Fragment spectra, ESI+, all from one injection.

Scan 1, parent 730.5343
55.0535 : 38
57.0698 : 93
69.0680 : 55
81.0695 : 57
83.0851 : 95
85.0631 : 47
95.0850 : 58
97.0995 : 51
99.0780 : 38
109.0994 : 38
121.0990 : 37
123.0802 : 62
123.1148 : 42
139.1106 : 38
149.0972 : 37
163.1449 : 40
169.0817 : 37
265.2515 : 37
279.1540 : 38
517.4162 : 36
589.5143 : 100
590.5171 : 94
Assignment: Peaks explained: 589.5143 C38H69O4+, 83.0851 C6H11+. PE 35:2, C40H76NO8P, [M+H]+; phosphatidylethanolamine by its class-specific fragments. Sum composition; the individual chains are not resolved. Eluted at 37.8 min.

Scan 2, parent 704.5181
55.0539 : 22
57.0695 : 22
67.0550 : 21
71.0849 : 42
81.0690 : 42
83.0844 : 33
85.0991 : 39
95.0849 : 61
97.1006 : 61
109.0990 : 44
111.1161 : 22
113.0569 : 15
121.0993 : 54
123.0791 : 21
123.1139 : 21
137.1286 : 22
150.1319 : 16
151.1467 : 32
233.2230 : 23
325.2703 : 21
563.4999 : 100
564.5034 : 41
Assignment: phosphatidylethanolamine; PE 33:1; C38H74NO8P; [M+H]+. Sum composition; the individual chains are not resolved. Eluted at 37.0 min.

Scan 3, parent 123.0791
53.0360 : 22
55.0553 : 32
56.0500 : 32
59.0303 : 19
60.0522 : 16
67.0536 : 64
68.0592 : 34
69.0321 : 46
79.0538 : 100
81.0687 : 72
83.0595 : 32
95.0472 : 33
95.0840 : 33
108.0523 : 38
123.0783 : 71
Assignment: Peaks explained: 81.0687 C6H9+, 79.0538 C6H7+, 69.0321 C4H5O+, 67.0536 C5H7+. Composition C8H11O+; not identified further. Estimated probability 0.96. Eluted at 38.5 min.

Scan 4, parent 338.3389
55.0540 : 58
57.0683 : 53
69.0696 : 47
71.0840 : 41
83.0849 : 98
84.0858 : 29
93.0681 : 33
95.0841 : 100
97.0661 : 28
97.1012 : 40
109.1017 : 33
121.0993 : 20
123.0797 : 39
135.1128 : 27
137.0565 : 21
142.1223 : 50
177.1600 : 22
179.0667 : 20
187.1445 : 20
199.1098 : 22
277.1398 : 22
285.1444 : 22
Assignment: Fragment formulas: 95.0841 C7H11+, 83.0849 C6H11+. Composition C22H44NO+; not identified further. Estimated probability 0.99. Eluted at 38.1 min.

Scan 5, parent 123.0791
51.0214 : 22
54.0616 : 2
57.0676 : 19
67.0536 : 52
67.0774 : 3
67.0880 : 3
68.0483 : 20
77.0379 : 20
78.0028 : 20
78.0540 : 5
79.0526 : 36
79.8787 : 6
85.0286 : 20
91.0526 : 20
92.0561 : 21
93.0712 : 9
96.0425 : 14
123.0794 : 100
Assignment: Main product ions: 79.0526 C6H7+, 77.0379 C6H5+, 67.0536 C5H7+, 51.0214 C4H3+. Composition C8H11O+; not identified further. May be an in-source fragment. Estimated probability 0.91. Eluted at 38.3 min.

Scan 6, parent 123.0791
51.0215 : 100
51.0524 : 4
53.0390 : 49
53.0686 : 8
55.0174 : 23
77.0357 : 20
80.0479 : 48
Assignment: Assigned ions: 55.0174 C3H3O+, 53.0390 C4H5+, 51.0215 C4H3+. Ion C8H11O+, likely [M+H]+ of C8H10O; structure open. Estimated probability 0.95. Eluted at 37.0 min.
Candidates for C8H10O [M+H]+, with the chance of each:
- 3,4-Xylenol, Cc1ccc(O)cc1C, p=0.27
- 2,5-dimethylphenol, Cc1ccc(C)c(O)c1, p=0.12
- 1-cyclopenta-1,3-dien-1-ylprop-2-en-1-ol, C=CC(O)C1=CC=CC1, p=0.06
- 2-Phenylethanol, OCCc1ccccc1, p=0.05
- other, p=0.50

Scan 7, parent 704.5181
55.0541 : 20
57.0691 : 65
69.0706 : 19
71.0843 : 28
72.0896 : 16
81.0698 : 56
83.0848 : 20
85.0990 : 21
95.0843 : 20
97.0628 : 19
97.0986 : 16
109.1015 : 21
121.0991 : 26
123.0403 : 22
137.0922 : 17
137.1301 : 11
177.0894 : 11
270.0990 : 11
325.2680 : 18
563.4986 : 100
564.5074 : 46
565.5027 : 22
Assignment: Main product ions: 564.5074 C32H71NO4P+, 563.4986 C36H67O4+, 83.0848 C6H11+, 81.0698 C6H9+, 71.0843 C5H11+, 57.0691 C4H9+. phosphatidylethanolamine; PE 33:1; C38H74NO8P; [M+H]+. Sum composition; the individual chains are not resolved. Eluted at 37.1 min.

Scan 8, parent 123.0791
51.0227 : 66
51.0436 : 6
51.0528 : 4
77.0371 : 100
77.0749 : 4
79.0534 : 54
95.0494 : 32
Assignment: Peaks explained: 79.0534 C6H7+, 77.0371 C6H5+, 51.0227 C4H3+. Ion C8H11O+, likely [M+H]+ of C8H10O; structure open. Estimated probability 0.96. Eluted at 38.1 min.

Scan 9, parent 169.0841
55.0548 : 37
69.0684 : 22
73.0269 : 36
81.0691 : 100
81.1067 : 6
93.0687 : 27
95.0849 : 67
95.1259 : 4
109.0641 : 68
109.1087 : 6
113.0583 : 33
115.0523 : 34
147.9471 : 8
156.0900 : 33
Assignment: Composition C9H13O3+; not identified further. Estimated probability 0.98. Eluted at 38.0 min.

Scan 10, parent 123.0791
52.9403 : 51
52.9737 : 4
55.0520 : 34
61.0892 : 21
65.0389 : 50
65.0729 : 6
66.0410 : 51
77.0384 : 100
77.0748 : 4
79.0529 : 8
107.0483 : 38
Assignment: Main product ions: 107.0483 C7H7O+, 77.0384 C6H5+, 65.0389 C5H5+. Composition C8H11O+; not identified further. May be an in-source fragment. Estimated probability 0.97. Eluted at 38.3 min.

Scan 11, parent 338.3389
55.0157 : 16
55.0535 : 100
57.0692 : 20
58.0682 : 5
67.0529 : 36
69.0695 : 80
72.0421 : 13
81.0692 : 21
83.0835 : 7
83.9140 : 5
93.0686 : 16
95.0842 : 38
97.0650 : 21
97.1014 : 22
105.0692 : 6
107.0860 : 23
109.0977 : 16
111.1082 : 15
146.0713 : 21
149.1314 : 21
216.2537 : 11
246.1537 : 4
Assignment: Peaks explained: 69.0695 C5H9+, 55.0535 C4H7+. Composition C22H44NO+; not identified further. Estimated probability 1.00. Eluted at 38.2 min.

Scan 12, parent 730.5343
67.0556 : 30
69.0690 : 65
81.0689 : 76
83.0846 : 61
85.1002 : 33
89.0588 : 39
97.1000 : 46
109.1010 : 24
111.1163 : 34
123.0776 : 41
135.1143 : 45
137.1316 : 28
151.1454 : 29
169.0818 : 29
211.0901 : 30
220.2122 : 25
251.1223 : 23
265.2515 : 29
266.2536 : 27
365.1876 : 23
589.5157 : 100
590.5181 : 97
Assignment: Main product ions: 589.5157 C38H69O4+, 111.1163 C8H15+, 97.1000 C7H13+, 83.0846 C6H11+, 81.0689 C6H9+, 69.0690 C5H9+. Level 3: PE 35:2 | C40H76NO8P | [M+H]+. Sum composition; the individual chains are not resolved. Eluted at 37.7 min.

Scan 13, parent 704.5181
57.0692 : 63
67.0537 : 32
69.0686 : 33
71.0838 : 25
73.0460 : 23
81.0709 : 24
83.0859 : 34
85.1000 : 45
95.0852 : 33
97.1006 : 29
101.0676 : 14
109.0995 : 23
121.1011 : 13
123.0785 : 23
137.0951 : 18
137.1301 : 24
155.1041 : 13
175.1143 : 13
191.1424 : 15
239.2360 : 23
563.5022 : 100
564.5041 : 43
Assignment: Peaks explained: 563.5022 C36H67O4+, 57.0692 C4H9+. PE 33:1, C38H74NO8P, [M+H]+; phosphatidylethanolamine by its class-specific fragments. Sum composition; the individual chains are not resolved. Eluted at 38.3 min.

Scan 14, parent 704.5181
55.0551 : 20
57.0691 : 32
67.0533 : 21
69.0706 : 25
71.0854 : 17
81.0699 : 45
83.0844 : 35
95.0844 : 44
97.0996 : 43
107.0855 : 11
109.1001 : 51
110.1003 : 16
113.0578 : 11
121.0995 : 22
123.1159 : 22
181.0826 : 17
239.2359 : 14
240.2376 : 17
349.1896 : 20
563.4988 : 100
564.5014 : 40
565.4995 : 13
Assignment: Peaks explained: 563.4988 C36H67O4+, 109.1001 C8H13+, 81.0699 C6H9+. Fragments are those of a phosphatidylethanolamine. Mass fits PE 33:1, C38H74NO8P, as [M+H]+. Eluted at 38.0 min.

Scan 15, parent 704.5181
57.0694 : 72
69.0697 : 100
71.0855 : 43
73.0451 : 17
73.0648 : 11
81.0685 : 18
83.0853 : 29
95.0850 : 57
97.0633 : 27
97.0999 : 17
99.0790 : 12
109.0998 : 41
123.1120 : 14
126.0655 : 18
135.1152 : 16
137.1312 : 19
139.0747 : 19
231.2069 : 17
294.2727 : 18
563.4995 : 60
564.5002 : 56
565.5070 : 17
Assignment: Peaks explained: 563.4995 C36H67O4+, 69.0697 C5H9+, 57.0694 C4H9+. [M+H]+ of PE 33:1, C38H74NO8P (rule-based lipid annotation). Eluted at 38.4 min.

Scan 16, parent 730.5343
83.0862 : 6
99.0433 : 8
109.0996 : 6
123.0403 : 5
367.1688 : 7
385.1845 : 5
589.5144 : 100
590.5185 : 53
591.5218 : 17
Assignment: Assigned ions: 590.5185 C34H73NO4P+, 589.5144 C38H69O4+, 99.0433 C5H7O2+. Fragments are those of a phosphatidylethanolamine. Mass fits PE 35:2, C40H76NO8P, as [M+H]+. Only the total of carbons and double bonds is known. Eluted at 37.8 min.

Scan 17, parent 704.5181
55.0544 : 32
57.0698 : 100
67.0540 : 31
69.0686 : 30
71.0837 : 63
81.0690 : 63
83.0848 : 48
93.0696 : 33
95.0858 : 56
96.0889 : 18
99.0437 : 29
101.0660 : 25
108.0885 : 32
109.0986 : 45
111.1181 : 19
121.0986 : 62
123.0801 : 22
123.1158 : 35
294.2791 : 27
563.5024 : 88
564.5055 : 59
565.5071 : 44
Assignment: Peaks explained: 564.5055 C32H71NO4P+, 563.5024 C36H67O4+, 95.0858 C7H11+, 83.0848 C6H11+, 81.0690 C6H9+, 57.0698 C4H9+. phosphatidylethanolamine; PE 33:1; C38H74NO8P; [M+H]+. Eluted at 37.4 min.

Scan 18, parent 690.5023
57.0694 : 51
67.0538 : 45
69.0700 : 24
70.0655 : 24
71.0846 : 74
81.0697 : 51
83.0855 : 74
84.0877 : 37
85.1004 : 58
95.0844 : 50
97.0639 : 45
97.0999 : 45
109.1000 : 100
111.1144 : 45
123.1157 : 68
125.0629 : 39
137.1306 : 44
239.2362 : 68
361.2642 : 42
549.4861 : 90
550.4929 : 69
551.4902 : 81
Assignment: Fragments: 549.4861 C35H65O4+, 109.1000 C8H13+, 83.0855 C6H11+, 71.0846 C5H11+. Lipid: PE 32:1 (C37H72NO8P, [M+H]+). Eluted at 37.0 min.

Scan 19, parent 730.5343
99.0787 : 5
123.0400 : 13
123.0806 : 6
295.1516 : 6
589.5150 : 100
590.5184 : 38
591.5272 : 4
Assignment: Assigned ions: 589.5150 C38H69O4+, 295.1516 C16H23O5+, 99.0787 C6H11O+. Level 3: PE 35:2 | C40H76NO8P | [M+H]+. Only the total of carbons and double bonds is known. Eluted at 37.7 min.

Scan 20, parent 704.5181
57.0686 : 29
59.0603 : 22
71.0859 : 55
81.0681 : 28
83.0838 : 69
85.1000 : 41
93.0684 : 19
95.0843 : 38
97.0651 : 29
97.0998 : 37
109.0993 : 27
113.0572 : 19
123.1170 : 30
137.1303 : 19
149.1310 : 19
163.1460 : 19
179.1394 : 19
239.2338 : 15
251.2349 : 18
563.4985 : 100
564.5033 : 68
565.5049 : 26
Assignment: Fragments: 564.5033 C32H71NO4P+, 563.4985 C36H67O4+, 83.0838 C6H11+. [M+H]+ of PE 33:1, C38H74NO8P (rule-based lipid annotation). Eluted at 37.7 min.

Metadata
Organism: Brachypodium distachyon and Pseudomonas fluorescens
Mass spectrometer: 6520 Quadrupole Time-of-Flight LC/MS
Preparation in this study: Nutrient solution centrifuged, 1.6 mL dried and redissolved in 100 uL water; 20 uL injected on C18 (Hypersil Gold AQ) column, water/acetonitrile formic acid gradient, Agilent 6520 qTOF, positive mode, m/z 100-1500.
This injection: material: plant growth solution; strain: Bd21 and SBW25
Data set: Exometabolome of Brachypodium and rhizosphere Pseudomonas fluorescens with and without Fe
